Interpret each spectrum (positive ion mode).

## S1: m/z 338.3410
55.0549/31% C4H7+
57.0706/72% C4H9+
67.0548/25% C5H7+
69.0704/94% C5H9+
71.0861/46% C5H11+
79.0547/10% C6H7+
81.0703/64% C6H9+
83.0859/100% C6H11+
85.1016/27% C6H13+
86.0604/12% C4H8NO+
93.0702/22% C7H9+
95.0858/73% C7H11+
97.0651/25% C6H9O+
97.1014/97% C7H13+
100.0759/29% C5H10NO+
107.0857/24% C8H11+
109.1013/47% C8H13+
111.0806/23% C7H11O+
111.1169/41% C8H15+
114.0914/31% C6H12NO+
121.1012/42%
123.1168/26%
125.0960/20% C8H13O+
125.1324/12% C9H17+
128.1069/18% C7H14NO+
135.1166/45%
137.1322/11% C10H17+
139.1115/12% C9H15O+
142.1224/11% C8H16NO+
149.1322/33% C11H17+
163.1478/18% C12H19+
177.1634/11% C13H21+
303.3038/31%
321.3145/41%
322.3180/12%
338.3409/100% precursor
Which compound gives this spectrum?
Ion formula C22H44NO+; adduct and structure open. Likely class: Fatty Acyls. (p = 1.00). Retention time: 385 s.

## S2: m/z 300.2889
55.0549/6% C4H7+
57.0706/27% C4H9+
62.0607/16% C2H8NO+
67.0548/13% C5H7+
69.0705/23% C5H9+
71.0497/6% C4H7O+
71.0861/20% C5H11+
72.0449/16% C3H6NO+
81.0703/29% C6H9+
83.0859/23% C6H11+
85.0652/10% C5H9O+
85.1015/11% C6H13+
93.0702/6% C7H9+
95.0858/42% C7H11+
97.1015/14% C7H13+
107.0857/11% C8H11+
109.1013/23% C8H13+
110.1046/5%
111.1169/6% C8H15+
121.1012/9%
123.1169/14%
135.1166/13%
137.1322/8% C10H17+
149.1322/7% C11H17+
151.1480/7% C11H19+
189.1270/7%
247.2414/9% C18H31+ (2 H2O + NH3 lost)
254.2834/7%
265.2519/6% C18H33O+ (H2O + NH3 lost)
272.2941/70% C17H38NO+ (CO lost)
273.2973/16%
282.2784/32% C18H36NO+ (H2O lost)
283.2050/7%
283.2625/100% C18H35O2+ (NH3 lost)
284.2662/27%
300.2891/82% precursor
Identity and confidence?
Ion formula C18H38NO2+; adduct and structure open. (p = 1.00). Retention time: 379 s.
Possible structures for C18H37NO2 [M+H]+ (probability): Palmitoylethanolamide, CCCCCCCCCCCCCCCC(=O)NCCO: 0.16; 2-aminoethyl hexadecanoate, CCCCCCCCCCCCCCCC(=O)OCCN: 0.04; other: 0.80

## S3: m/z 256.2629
55.0549/1% C4H7+
57.0342/1% C3H5O+
57.0706/5% C4H9+
59.0498/2% C3H7O+
60.0451/6% C2H6NO+
67.0548/1% C5H7+
69.0704/2% C5H9+
71.0861/3% C5H11+
74.0605/1% C3H8NO+
74.0969/10% C4H12N+
81.0703/2% C6H9+
83.0860/2% C6H11+
85.0651/1% C5H9O+
85.1016/2% C6H13+
88.0761/2% C4H10NO+
93.0703/1% C7H9+
95.0858/2% C7H11+
97.1015/2% C7H13+
102.0915/1% C5H12NO+
109.1012/2% C8H13+
116.1071/1% C6H14NO+
123.1167/1%
135.1166/1%
137.1323/1% C10H17+
144.1381/1% C8H18NO+
159.1165/1%
239.1790/1%
256.2629/100% precursor
Best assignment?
Ion formula C16H34NO+; adduct and structure open. (p = 1.00). Retention time: 381 s.

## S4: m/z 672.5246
87.0445/8% C4H7O2+
89.0601/100% C4H9O2+
90.0634/4%
131.0701/3%
133.0858/58% C6H13O3+
134.0891/5%
177.1119/12% C8H17O4+
459.2793/3%
Best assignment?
Ion C34H74NO11+, likely [M+NH4]+ of C34H70O11; structure open. Likely class: Organooxygen compounds. (p = 0.92). Retention time: 384 s.
Possible structures for C34H70O11 [M+NH4]+ (probability): CCCCCCCCCCCCCCOCCOCCOCCOCCOCCOCCOCCOCCOCCOCCO: 0.28; CCCCCCCCCCCCC(C)OCCOCCOCCOCCOCCOCCOCCOCCOCCOCCO (in silico): 0.05; other: 0.67

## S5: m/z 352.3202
55.0549/11% C4H7+
57.0706/20% C4H9+
67.0548/56% C5H7+
69.0704/29% C5H9+
71.0861/18% C5H11+
79.0547/6% C6H7+
81.0703/97% C6H9+
82.0737/6%
83.0860/32% C6H11+
85.1016/8% C6H13+
89.0601/14%
93.0702/13% C7H9+
95.0858/100% C7H11+
96.0892/9%
97.1014/20% C7H13+
107.0857/12% C8H11+
109.1013/57% C8H13+
110.1046/6%
111.1170/8% C8H15+
121.1012/16%
123.1168/33%
133.1011/7% C10H13+
135.1166/14%
137.1323/14% C10H17+
149.1322/9% C11H17+
151.0962/8%
151.1479/6% C11H19+
153.1272/7% C10H17O+
161.1321/7% C12H17+
173.1321/7% C13H17+
187.1478/7% C14H19+
307.2991/6% C21H39O+ (CH3NO lost)
317.2833/15% C22H37O+ (H2O + NH3 lost)
335.2937/80%
336.2970/24%
352.3203/18% precursor
Which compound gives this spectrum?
Ion formula C22H42NO2+; adduct and structure open. (p = 1.00). Retention time: 380 s.

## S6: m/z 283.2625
55.0550/28% C4H7+
57.0342/13% C3H5O+
57.0706/57% C4H9+
60.0451/8%
60.0814/7%
67.0548/27% C5H7+
69.0704/61% C5H9+
71.0497/13% C4H7O+
71.0861/34% C5H11+
79.0547/7% C6H7+
81.0703/65% C6H9+
83.0859/65% C6H11+
85.0652/19% C5H9O+
85.1016/22% C6H13+
93.0702/12% C7H9+
95.0858/83% C7H11+
97.1014/51% C7H13+
99.0806/12% C6H11O+
107.0856/15% C8H11+
109.1013/60% C8H13+
110.1047/8%
111.1170/18% C8H15+
113.0961/10% C7H13O+
121.1012/21%
123.1168/31%
127.1116/8% C8H15O+
135.1166/21%
137.1322/19% C10H17+
149.1322/14% C11H17+
151.1480/13% C11H19+
163.1479/10%
177.1636/9%
240.2676/7%
247.2411/12%
265.2519/8% C18H33O+ (H2O lost)
283.2625/100% precursor
What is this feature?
Ion formula C18H35O2+; adduct and structure open. (p = 1.00) May be an in-source fragment of S2. Retention time: 376 s.

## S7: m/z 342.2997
55.0549/17% C4H7+
57.0706/100% C4H9+
67.0548/26% C5H7+
69.0704/31% C5H9+
71.0861/45% C5H11+
81.0704/51% C6H9+
83.0860/42% C6H11+
85.0653/17% C5H9O+
85.1016/18% C6H13+
86.0969/25%
95.0161/21%
95.0858/64% C7H11+
97.1014/27% C7H13+
99.0807/34% C6H11O+
105.0337/51% C7H5O+
107.0857/15% C8H11+
109.1013/38% C8H13+
113.0962/17% C7H13O+
119.0856/14% C9H11+
121.1012/25%
123.1168/20%
127.1118/12% C8H15O+
132.1017/13%
135.1168/19%
149.1324/14% C11H17+
163.0751/63%
185.1537/15% C11H21O2+
199.1690/71% C12H23O2+
209.1898/17% C14H25O+
223.2050/15% C15H27O+
230.1536/12%
289.2523/11% C20H33O+ (2 H2O + NH3 lost)
307.2625/68%
308.2658/21%
325.2543/12%
325.2737/18% C20H37O3+ (NH3 lost)
Best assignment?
Ion formula C20H40NO3+; adduct and structure open. (p = 0.98). Retention time: 377 s.

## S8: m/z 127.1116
50.0466/2%
50.9814/2%
55.0549/8% C4H7+ (C4H8O lost)
57.0342/7% C3H5O+ (C5H10 lost)
57.0705/10% C4H9+ (C4H6O lost)
59.0371/3%
59.0611/5%
64.8919/2%
67.0548/31% C5H7+ (C3H8O lost)
69.0341/3%
69.0704/57% C5H9+ (C3H6O lost)
71.0496/17% C4H7O+ (C4H8 lost)
71.0861/3%
72.0813/13%
81.0703/9% C6H9+ (C2H6O lost)
82.0656/9%
83.0496/3%
83.0860/10% C6H11+ (C2H4O lost)
84.0448/6%
85.0482/3%
86.0605/3%
86.9414/3%
91.1249/2%
100.1124/9%
109.1013/100% C8H13+ (H2O lost)
110.1046/10%
127.1117/14% precursor
What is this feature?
Ion C8H15O+, likely [M+H]+ of C8H14O; structure open. Likely class: Organooxygen compounds. (p = 0.93). Retention time: 388 s.
Possible structures for C8H14O [M+H]+ (probability): sulcatone, CC(=O)CCC=C(C)C: 0.44; 5-Octen-2-one, CCC=CCCC(C)=O: 0.05; 3,5-dimethylcyclohexanone, CC1CC(=O)CC(C)C1: 0.04; 5-Methyl-5-hepten-2-one, CC=C(C)CCC(C)=O: 0.03; other: 0.44

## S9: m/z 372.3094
55.0550/3%
57.0706/9% C4H9+
67.0549/3%
69.0705/8% C5H9+
70.0658/3%
71.0861/5% C5H11+
72.0450/3%
78.0376/2%
81.0703/6% C6H9+
83.0860/8% C6H11+
85.0652/2%
85.1015/2%
88.0761/5% C4H10NO+
90.9770/28%
93.0702/2%
95.0162/3%
95.0859/10% C7H11+
97.0651/2%
97.1014/5% C7H13+
106.0865/12% C4H12NO2+
107.0857/3%
109.1013/6% C8H13+
111.1170/4%
116.0707/100% C5H10NO2+
117.0738/7%
119.0856/3%
121.1012/3%
123.0804/2%
123.1168/4%
125.1325/2%
134.0811/17% C5H12NO3+
135.1168/3%
158.9638/3%
236.9065/3%
354.3186/3%
355.2621/3%
What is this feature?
Ion formula C21H42NO4+; adduct and structure open. (p = 1.00). Retention time: 393 s.

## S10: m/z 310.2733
55.0549/13% C4H7+
57.0706/100% C4H9+
67.0548/23% C5H7+
69.0704/39% C5H9+
71.0861/23% C5H11+
79.0547/10% C6H7+
81.0703/34% C6H9+
83.0859/32% C6H11+
85.0652/19% C5H9O+
85.1016/35% C6H13+
93.0702/23% C7H9+
95.0858/46% C7H11+
97.1014/22% C7H13+
105.0700/16% C8H9+
107.0857/18% C8H11+
109.1013/57% C8H13+
111.1170/11% C8H15+
113.0962/23% C7H13O+
119.0855/12% C9H11+
121.1011/19%
123.1168/25%
127.1116/31% C8H15O+
133.1010/36% C10H13+
135.1167/18%
137.1323/14% C10H17+
147.1165/29% C11H15+
149.1322/17% C11H17+
151.1115/69% C10H15O+
151.1479/16% C11H19+
163.1478/11% C12H19+
165.1271/33% C11H17O+
175.1479/11%
193.1584/16% C13H21O+
275.2362/15%
293.2110/10%
293.2468/18% C19H33O2+ (NH3 lost)
What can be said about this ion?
Ion formula C19H36NO2+; adduct and structure open. (p = 1.00). Retention time: 384 s.

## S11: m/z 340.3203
55.0549/35% C4H7+
57.0706/87% C4H9+
67.0548/35% C5H7+
69.0705/87% C5H9+
71.0861/52% C5H11+
81.0703/75% C6H9+
83.0860/96% C6H11+
85.0652/17% C5H9O+
85.1016/21% C6H13+
93.0702/17% C7H9+
95.0858/68% C7H11+
97.1015/100% C7H13+
99.0807/12% C6H11O+
107.0857/23% C8H11+
109.1013/40% C8H13+
111.1169/49% C8H15+
121.1012/31%
123.1168/36%
125.1324/13% C9H17+
127.1117/12% C8H15O+
133.1011/23% C10H13+
135.1167/23%
137.1322/17% C10H17+
139.1116/17% C9H15O+
141.1271/25% C9H17O+
147.1164/15% C11H15+
149.1323/14% C11H17+
151.1479/12% C11H19+
161.1320/17% C12H17+
175.1478/17% C13H19+
223.1686/12%
287.2728/14% C21H35+ (2 H2O + NH3 lost)
305.2833/29% C21H37O+ (H2O + NH3 lost)
307.2624/17%
323.2937/13%
340.3200/29% precursor
Best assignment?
Ion formula C21H42NO2+; adduct and structure open. (p = 0.99). Retention time: 380 s.

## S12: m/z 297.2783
55.0549/38% C4H7+
57.0342/20% C3H5O+
57.0706/100% C4H9+
60.0451/39%
67.0548/29% C5H7+
69.0704/94% C5H9+
71.0497/28% C4H7O+
71.0861/53% C5H11+
80.9482/16%
81.0703/76% C6H9+
82.9454/11%
83.0860/83% C6H11+
85.0652/27% C5H9O+
85.1016/38% C6H13+
90.9772/12%
93.0702/17% C7H9+
95.0858/97% C7H11+
97.1015/78% C7H13+
99.0807/19% C6H11O+
107.0857/22% C8H11+
109.1013/73% C8H13+
111.1170/25% C8H15+
113.0964/14% C7H13O+
121.1011/22%
123.1168/42%
125.1326/12% C9H17+
135.1166/16%
137.1322/27% C10H17+
149.1324/19% C11H17+
151.1481/14% C11H19+
165.1636/13% C12H21+
256.2629/86%
257.2666/15%
261.2576/11% C19H33+ (2 H2O lost)
279.2317/12%
297.2784/48% precursor
Which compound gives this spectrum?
Ion formula C19H37O2+; adduct and structure open. Likely class: Fatty Acyls. (p = 1.00). Retention time: 390 s.

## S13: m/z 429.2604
57.0706/16% C4H9+
67.0548/7% C5H7+
69.0704/18% C5H9+
71.0861/12% C5H11+
80.9483/5%
81.0703/18% C6H9+
83.0860/13% C6H11+
85.0652/5% C5H9O+
85.1016/7% C6H13+
90.9770/17%
93.0702/8% C7H9+
95.0858/24% C7H11+
97.0651/5% C6H9O+
97.1015/12% C7H13+
107.0856/6% C8H11+
109.1012/20% C8H13+
111.1170/6% C8H15+
113.0962/5% C7H13O+
119.0855/6% C9H11+
121.1012/9%
123.1169/11%
135.1167/5%
139.1116/10% C9H15O+
147.1164/5% C11H15+
149.0232/8% C8H5O3+
149.1322/6% C11H17+
158.9639/4%
163.1478/5% C12H19+
169.1197/7% C8H18NaO2+
189.0156/23% C8H6NaO4+
226.9510/5%
301.1404/32% C16H22NaO4+
302.1440/8%
311.2937/31%
317.1345/11%
429.2605/100% precursor
Which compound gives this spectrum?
Ion C24H38NaO5+, likely [M+Na]+ of C24H38O5; structure open. (p = 0.90). Retention time: 386 s.

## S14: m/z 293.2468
55.0550/11% C4H7+
57.0706/79% C4H9+
67.0548/22% C5H7+
69.0705/19% C5H9+
71.0861/31% C5H11+
79.0548/10% C6H7+
81.0704/37% C6H9+
83.0860/14% C6H11+
85.1016/75% C6H13+
90.9770/17%
91.0547/10% C7H7+
93.0702/25% C7H9+
95.0858/47% C7H11+
97.1015/13% C7H13+
105.0700/23% C8H9+
107.0857/23% C8H11+
109.1013/21% C8H13+
113.0962/48% C7H13O+
119.0855/17% C9H11+
121.1012/18%
123.1168/16%
133.1011/17% C10H13+
135.1166/14%
147.1166/60% C11H15+
149.0231/13%
149.1323/10% C11H17+
151.1115/27% C10H15O+
161.1322/11% C12H17+
163.1479/10% C12H19+
165.1271/100% C11H17O+
166.1306/16%
179.1428/12% C12H19O+
182.1537/14%
196.1695/12%
275.2365/12% C19H31O+ (H2O lost)
293.2470/21% precursor
What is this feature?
Ion formula C19H33O2+; adduct and structure open. (p = 0.99) May be an in-source fragment of S10. Retention time: 383 s.

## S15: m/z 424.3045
57.0706/18% C4H9+
58.0739/3%
67.0548/4%
69.0704/8% C5H9+
71.0497/3%
71.0861/23% C5H11+
72.0894/5%
81.0703/2%
83.0859/6% C6H11+
89.0601/3%
95.0859/2%
109.1013/46% C8H13+
110.1046/25%
113.0961/3%
127.1116/100% C8H15O+
128.1149/54%
129.1182/4%
133.0858/2%
149.0231/98% C8H5O3+
150.0264/29%
151.0270/3%
167.0336/10% C8H7O4+
310.1668/3%
352.2136/2%
424.3024/3% precursor
Identity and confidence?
Ion C24H42NO5+, likely [M+NH4]+ of C24H38O5; structure open. (p = 0.93). Retention time: 387 s.

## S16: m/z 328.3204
55.0549/13% C4H7+
57.0706/26% C4H9+
67.0548/9% C5H7+
69.0704/75% C5H9+
71.0861/14% C5H11+
81.0703/30% C6H9+
83.0860/48% C6H11+
85.0652/15% C5H9O+
95.0162/21%
95.0858/67% C7H11+
97.1015/40% C7H13+
107.0857/14% C8H11+
109.1013/100% C8H13+
110.1047/9%
111.1170/34% C8H15+
121.1012/12%
123.0805/11% C8H11O+
123.1168/52%
125.1324/10% C9H17+
127.1117/14% C8H15O+
135.1166/14%
137.1322/31% C10H17+
149.1323/29% C11H17+
151.1114/16% C10H15O+
151.1479/50% C11H19+
163.1480/13% C12H19+
165.1636/18% C12H21+
191.1790/20%
208.8827/22%
226.8929/15%
233.2258/10% C17H29+ (C3H13NO2 lost)
236.8775/19%
264.8722/55%
282.8825/18%
311.2938/61%
312.2969/17%
Identity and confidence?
Ion C20H42NO2+, likely [M+NH4]+ of C20H38O2; structure open. (p = 0.94). Retention time: 383 s.

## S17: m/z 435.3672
55.0549/3%
57.0706/21% C4H9+
67.0549/3%
69.0705/9% C5H9+
71.0861/24% C5H11+
81.0703/6% C6H9+
83.0860/8% C6H11+
85.1016/14% C6H13+
87.0445/18% C4H7O2+
89.0601/100%
90.0634/5%
90.9770/9%
95.0858/8% C7H11+
97.1015/3%
99.0444/6% C5H7O2+
99.0807/3%
107.0704/5% C4H11O3+
107.0856/5% C8H11+
109.1013/11% C8H13+
113.0963/6% C7H13O+
119.0855/3%
121.1012/3%
123.0805/4% C8H11O+
123.1168/4%
127.1118/22% C8H15O+
131.0701/3%
133.0858/58%
134.0892/5%
149.0232/15%
151.0964/7% C6H15O4+
177.1118/11%
195.1225/69% C8H19O5+
196.1257/4%
219.1124/9%
239.1484/22% C10H23O6+
401.3048/4%
Annotation?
Ion C24H51O6+, likely [M+H]+ of C24H50O6; structure open. Likely class: Organooxygen compounds. (p = 0.93). Retention time: 393 s.
Possible structures for C24H50O6 [M+H]+ (probability): CCCCCCCCCCCCCCOCCOCCOCCOCCOCCO: 0.53; other: 0.47

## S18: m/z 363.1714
57.0706/47% C4H9+
69.0705/10% C5H9+
71.0861/32% C5H11+
73.0289/6%
81.0704/9% C6H9+
83.0860/8% C6H11+
85.0652/13% C5H9O+
85.1016/30% C6H13+
87.0444/14%
89.0601/26%
93.0703/7% C7H9+
95.0859/16% C7H11+
97.1014/6% C7H13+
99.0808/8% C6H11O+
103.0393/9%
107.0704/9%
107.0858/9% C8H11+
109.1014/12% C8H13+
113.0962/10% C7H13O+
119.0855/7% C9H11+
123.1169/8%
149.0231/6%
151.0963/19%
153.0911/6%
251.0462/100% C12H12O4P+
252.0493/15%
279.1037/7%
281.1194/17%
283.1352/9%
299.1297/8%
299.1500/6%
301.1453/55%
319.1562/31%
345.2782/29%
346.2810/8%
347.2586/6%
What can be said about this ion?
2-Ethylhexyl diphenyl phosphate, CCCCC(CC)COP(=O)(Oc1ccccc1)Oc1ccccc1 or a close isomer (C20H27O4P, [M+H]+). (p = 0.99). Retention time: 379 s.

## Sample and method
Instrument: Q Exactive
Run type: blank
Data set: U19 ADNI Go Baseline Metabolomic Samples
